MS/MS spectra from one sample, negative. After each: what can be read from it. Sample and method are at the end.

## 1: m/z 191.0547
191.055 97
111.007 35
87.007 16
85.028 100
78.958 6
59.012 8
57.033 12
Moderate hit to Quinic acid, O=C(O)C1(O)CC(O)C(O)C(O)C1; C7H12O6 as [M-H]-. The formula is firmer than the structure. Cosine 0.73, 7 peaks. RT = 8.4 min Energy setting: 30.
Peak formulas, by exact mass: 59.012 C2H3O2-; 85.028 C4H5O2-; 87.007 C3H3O3-; 191.055 precursor

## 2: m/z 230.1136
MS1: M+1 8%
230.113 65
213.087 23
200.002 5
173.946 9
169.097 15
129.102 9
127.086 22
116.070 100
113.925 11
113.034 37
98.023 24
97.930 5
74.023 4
The ion is C9H16N3O4-. Class: Carboxylic acids and derivatives. Confidence 1.00. RT = 8.3 min Energy setting: 30.
Peak formulas, by exact mass: 74.023 C2H4NO2-; 98.023 C4H4NO2-; 113.034 C4H5N2O2-; 116.070 C5H10NO2-; 127.086 C6H11N2O-; 129.102 C6H13N2O-; 169.097 C8H13N2O2- loss of CH3NO2; 213.087 C9H13N2O4- loss of NH3; 230.113 precursor

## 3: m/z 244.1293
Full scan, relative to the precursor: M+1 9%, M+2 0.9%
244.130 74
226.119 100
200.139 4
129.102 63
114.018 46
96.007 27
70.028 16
The ion is C10H18N3O4-. Class: Carboxylic acids and derivatives. Confidence 1.00. RT = 8.4 min Energy setting: 30.
Peak formulas, by exact mass: 70.028 C3H4NO-; 96.007 C4H2NO2-; 114.018 C4H4NO3-; 129.102 C6H13N2O-; 200.139 C9H18N3O2- loss of CO2; 226.119 C10H16N3O3- loss of H2O; 244.130 precursor

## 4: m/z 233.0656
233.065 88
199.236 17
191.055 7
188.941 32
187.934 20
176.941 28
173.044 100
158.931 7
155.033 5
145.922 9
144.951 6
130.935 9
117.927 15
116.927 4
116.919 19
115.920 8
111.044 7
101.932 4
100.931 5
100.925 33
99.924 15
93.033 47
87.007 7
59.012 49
The ion is C9H13O7-. Class: Organooxygen compounds. Confidence 1.00. RT = 8.3 min Energy setting: 30.
Peak formulas, by exact mass: 59.012 C2H3O2-; 87.007 C3H3O3-; 93.033 C6H5O-; 111.044 C6H7O2-; 155.033 C7H7O4- loss of C2H6O3; 173.044 C7H9O5- loss of C2H4O2; 191.055 C7H11O6- loss of C2H2O; 233.065 precursor

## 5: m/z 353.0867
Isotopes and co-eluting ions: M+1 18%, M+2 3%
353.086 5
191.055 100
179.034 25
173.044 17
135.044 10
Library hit: Chlorogenic Acid; C16H18O9; [M-H]-; O=C(C=Cc1ccc(O)c(O)c1)OC1CC(O)(C(=O)O)CC(O)C1O. No standard was run, so an isomer is possible. RT = 8.3 min Energy setting: 30.
Peak formulas, by exact mass: 135.044 C8H7O2- (*C=Cc1ccc(O)c(O)c1); 173.044 C7H9O5- (*C1CC(O)(C(=O)O)CC(O)C1O); 179.034 C9H7O4- caffeate; 191.055 C7H11O6- quinate; 353.086 precursor

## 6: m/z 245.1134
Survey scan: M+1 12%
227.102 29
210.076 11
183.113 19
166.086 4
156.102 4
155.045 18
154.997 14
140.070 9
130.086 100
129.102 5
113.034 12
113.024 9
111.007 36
Likely formula C10H18N2O5 ([M-H]-, ion C10H17N2O5-). Class: Carboxylic acids and derivatives. Confidence 0.95. RT = 8.2 min Energy setting: 30.
Possible structures for C10H18N2O5 [M-H]- (probability): aspartylleucine, CC(C)CC(NC(=O)C(N)CC(=O)O)C(=O)O (16%); Asp-Ile, CCC(C)C(NC(=O)C(N)CC(=O)O)C(=O)O (14%); something else (70%)
Peak formulas, by exact mass: 111.007 C5H3O3-; 113.024 C5H5O3-; 113.034 C4H5N2O2-; 129.102 C6H13N2O-; 130.086 C6H12NO2-; 140.070 C7H10NO2-; 155.045 C6H7N2O3- loss of C4H10O2; 156.102 C8H14NO2- loss of C2H3NO3; 166.086 C9H12NO2- loss of CH5NO3; 183.113 C9H15N2O2- loss of CH2O3; 210.076 C10H12NO4- loss of H2O + NH3; 227.102 C10H15N2O4- loss of H2O

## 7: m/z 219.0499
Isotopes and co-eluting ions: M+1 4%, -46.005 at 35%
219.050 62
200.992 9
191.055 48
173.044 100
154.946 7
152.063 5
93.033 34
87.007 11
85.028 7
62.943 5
The ion is C8H11O7-. Confidence 1.00. RT = 8.2 min Energy setting: 30.
Peak formulas, by exact mass: 85.028 C4H5O2-; 87.007 C3H3O3-; 93.033 C6H5O-; 173.044 C7H9O5- loss of CH2O2; 191.055 C7H11O6- loss of CO; 219.050 precursor

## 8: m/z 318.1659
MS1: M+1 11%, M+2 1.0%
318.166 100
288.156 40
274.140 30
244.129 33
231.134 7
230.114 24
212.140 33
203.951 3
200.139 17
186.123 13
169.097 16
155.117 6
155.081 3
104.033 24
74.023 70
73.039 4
The ion is C13H24N3O6-. Class: Polypeptides. Confidence 1.00. RT = 8.3 min Energy setting: 30.
Peak formulas, by exact mass: 73.039 C2H5N2O-; 74.023 C2H4NO2-; 104.033 C3H6NO3-; 155.081 C7H11N2O2-; 155.117 C8H15N2O-; 169.097 C8H13N2O2-; 186.123 C8H16N3O2-; 200.139 C9H18N3O2-; 231.134 C10H19N2O4- loss of C3H5NO2; 288.156 C12H22N3O5- loss of CH2O; 318.166 precursor

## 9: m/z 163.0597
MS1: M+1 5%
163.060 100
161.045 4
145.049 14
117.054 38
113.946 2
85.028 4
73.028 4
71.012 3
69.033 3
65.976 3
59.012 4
The ion is C6H11O5-. Confidence 1.00. RT = 8.3 min Energy setting: 30.
Peak formulas, by exact mass: 59.012 C2H3O2-; 69.033 C4H5O- loss of C2H6O4; 71.012 C3H3O2- loss of C3H8O3; 73.028 C3H5O2- loss of C3H6O3; 85.028 C4H5O2- loss of C2H6O3; 117.054 C5H9O3- loss of CH2O2; 145.049 C6H9O4- loss of H2O; 163.060 precursor

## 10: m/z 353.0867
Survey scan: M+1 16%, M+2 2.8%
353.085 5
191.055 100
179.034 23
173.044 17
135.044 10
Level 2: Chlorogenic Acid | C16H18O9 | [M-H]- | c1(C=CC(=O)OC2CC(O)(C(=O)O)CC(O)C2O)ccc(O)c(O)c1. Class: Organooxygen compounds. RT = 8.3 min Energy setting: 30.
Peak formulas, by exact mass: 135.044 C8H7O2- (*C=Cc1ccc(O)c(O)c1); 173.044 C7H9O5- (*C1CC(O)(C(=O)O)CC(O)C1O); 179.034 C9H7O4- caffeate; 191.055 C7H11O6- quinate; 353.085 precursor

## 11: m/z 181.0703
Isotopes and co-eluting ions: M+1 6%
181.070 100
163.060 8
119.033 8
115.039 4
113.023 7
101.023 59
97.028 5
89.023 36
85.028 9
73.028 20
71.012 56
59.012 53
Formula C6H14O6, ion [M-H]-. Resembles Mannitol (OCC(O)C(O)C(O)C(O)CO) but not peak for peak; possibly an isomer. Compound class: Organic oxygen compounds > Organooxygen compounds. RT = 8.3 min Energy setting: 30.
Peak formulas, by exact mass: 59.012 C2H3O2-; 71.012 C3H3O2-; 73.028 C3H5O2-; 85.028 C4H5O2- loss of C2H8O4; 89.023 C3H5O3- loss of C3H8O3; 97.028 C5H5O2- loss of CH8O4; 101.023 C4H5O3- loss of C2H8O3; 113.023 C5H5O3- loss of CH8O3; 115.039 C5H7O3- loss of CH6O3; 119.033 C4H7O4- loss of C2H6O2; 163.060 C6H11O5- loss of H2O; 181.070 precursor

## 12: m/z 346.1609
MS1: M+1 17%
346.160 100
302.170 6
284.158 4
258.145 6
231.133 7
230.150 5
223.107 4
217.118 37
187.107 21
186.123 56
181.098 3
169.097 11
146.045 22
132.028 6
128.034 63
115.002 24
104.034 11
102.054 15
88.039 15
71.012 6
Likely formula C14H25N3O7 ([M-H]-, ion C14H24N3O7-). Class: Polypeptides. Confidence 0.99. RT = 8.3 min Energy setting: 30.
Peak formulas, by exact mass: 88.039 C3H6NO2-; 102.054 C4H8NO2-; 104.034 C3H6NO3-; 115.002 C4H3O4-; 128.034 C5H6NO3-; 132.028 C4H6NO4-; 146.045 C5H8NO4-; 169.097 C8H13N2O2-; 181.098 C9H13N2O2-; 186.123 C8H16N3O2-; 187.107 C8H15N2O3-; 217.118 C9H17N2O4-; 223.107 C11H15N2O3-; 231.133 C10H19N2O4-; 284.158 C13H22N3O4- loss of CH2O3; 302.170 C13H24N3O5- loss of CO2; 346.160 precursor

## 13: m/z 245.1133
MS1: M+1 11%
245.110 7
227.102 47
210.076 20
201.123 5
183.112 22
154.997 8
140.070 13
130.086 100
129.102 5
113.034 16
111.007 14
Likely formula C10H18N2O5 ([M-H]-, ion C10H17N2O5-). Class: Carboxylic acids and derivatives. Confidence 0.98. RT = 8.2 min Energy setting: 30.
Possible structures for C10H18N2O5 [M-H]- (probability): aspartylleucine, CC(C)CC(NC(=O)C(N)CC(=O)O)C(=O)O (16%); Asp-Ile, CCC(C)C(NC(=O)C(N)CC(=O)O)C(=O)O (14%); something else (70%)
Peak formulas, by exact mass: 111.007 C5H3O3-; 113.034 C4H5N2O2-; 129.102 C6H13N2O-; 130.086 C6H12NO2-; 140.070 C7H10NO2-; 183.112 C9H15N2O2- loss of CH2O3; 201.123 C9H17N2O3- loss of CO2; 210.076 C10H12NO4- loss of H2O + NH3; 227.102 C10H15N2O4- loss of H2O; 245.110 precursor

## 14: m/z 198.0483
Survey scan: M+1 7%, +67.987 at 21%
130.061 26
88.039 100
Not annotated. RT = 8.2 min Energy setting: 30.

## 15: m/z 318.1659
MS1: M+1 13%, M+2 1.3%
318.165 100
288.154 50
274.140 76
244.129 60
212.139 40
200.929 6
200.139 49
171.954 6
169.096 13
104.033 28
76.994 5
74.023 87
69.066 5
The ion is C13H24N3O6-. Confidence 1.00. RT = 8.2 min Energy setting: 30.
Peak formulas, by exact mass: 74.023 C2H4NO2-; 104.033 C3H6NO3-; 169.096 C8H13N2O2-; 200.139 C9H18N3O2-; 212.139 C10H18N3O2-; 244.129 C10H18N3O4- loss of C3H6O2; 288.154 C12H22N3O5- loss of CH2O; 318.165 precursor

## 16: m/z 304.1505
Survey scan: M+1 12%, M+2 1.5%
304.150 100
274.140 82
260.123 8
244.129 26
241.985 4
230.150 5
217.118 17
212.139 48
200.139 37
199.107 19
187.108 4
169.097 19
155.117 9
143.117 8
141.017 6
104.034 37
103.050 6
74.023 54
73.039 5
The ion is C12H22N3O6-. Confidence 1.00. RT = 8.3 min Energy setting: 30.
Peak formulas, by exact mass: 73.039 C2H5N2O-; 74.023 C2H4NO2-; 103.050 C3H7N2O2-; 104.034 C3H6NO3-; 141.017 C6H5O4-; 143.117 C7H15N2O-; 155.117 C8H15N2O-; 169.097 C8H13N2O2-; 187.108 C8H15N2O3-; 199.107 C9H15N2O3-; 200.139 C9H18N3O2-; 212.139 C10H18N3O2- loss of C2H4O4; 217.118 C9H17N2O4- loss of C3H5NO2; 244.129 C10H18N3O4- loss of C2H4O2; 260.123 C10H18N3O5- loss of C2H4O; 274.140 C11H20N3O5- loss of CH2O; 304.150 precursor

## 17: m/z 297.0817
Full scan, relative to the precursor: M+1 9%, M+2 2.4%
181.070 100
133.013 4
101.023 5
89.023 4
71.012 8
Likely formula C10H18O10 ([M-H]-, ion C10H17O10-). Confidence 0.99. RT = 8.4 min Energy setting: 30.
Possible structures for C10H18O10 [M-H]- (probability): O=C(O)CC(OCC(O)C(O)C(O)C(O)CO)C(=O)O (25%); O=C(O)CC(O)C(=O)OCC(O)C(O)C(O)C(O)CO (22%); O=C(CC(O)C(=O)O)OCC(O)C(O)C(O)C(O)CO (11%); something else (42%)
Peak formulas, by exact mass: 71.012 C3H3O2-; 89.023 C3H5O3-; 101.023 C4H5O3-; 133.013 C4H5O5-; 181.070 C6H13O6-

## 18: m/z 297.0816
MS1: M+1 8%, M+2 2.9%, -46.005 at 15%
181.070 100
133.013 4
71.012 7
The ion is C10H17O10-. Confidence 1.00. RT = 8.3 min Energy setting: 30.
Peak formulas, by exact mass: 71.012 C3H3O2-; 133.013 C4H5O5-; 181.070 C6H13O6-

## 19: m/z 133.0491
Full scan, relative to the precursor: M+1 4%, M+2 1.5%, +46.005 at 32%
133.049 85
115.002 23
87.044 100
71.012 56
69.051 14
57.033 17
The ion is C5H9O4-. Confidence 0.92. RT = 8.3 min Energy setting: 30.
Peak formulas, by exact mass: 57.033 C3H5O- loss of C2H4O3; 71.012 C3H3O2- loss of C2H6O2; 87.044 C4H7O2- loss of CH2O2; 133.049 precursor

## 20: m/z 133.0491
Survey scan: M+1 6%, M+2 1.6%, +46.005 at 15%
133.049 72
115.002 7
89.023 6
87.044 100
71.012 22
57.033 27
The ion is C5H9O4-. Confidence 0.92. RT = 8.3 min Energy setting: 30.
Peak formulas, by exact mass: 57.033 C3H5O- loss of C2H4O3; 71.012 C3H3O2- loss of C2H6O2; 87.044 C4H7O2- loss of CH2O2; 89.023 C3H5O3- loss of C2H4O; 133.049 precursor

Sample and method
Source: Homo sapiens
Instrument: Thermo Q Exactive Plus Orbitrap
Method: HILIC, negative mode
Time: time point 8
Material: jejunum lumen supernatant
Sample metadata: factor: Time point 8
Title: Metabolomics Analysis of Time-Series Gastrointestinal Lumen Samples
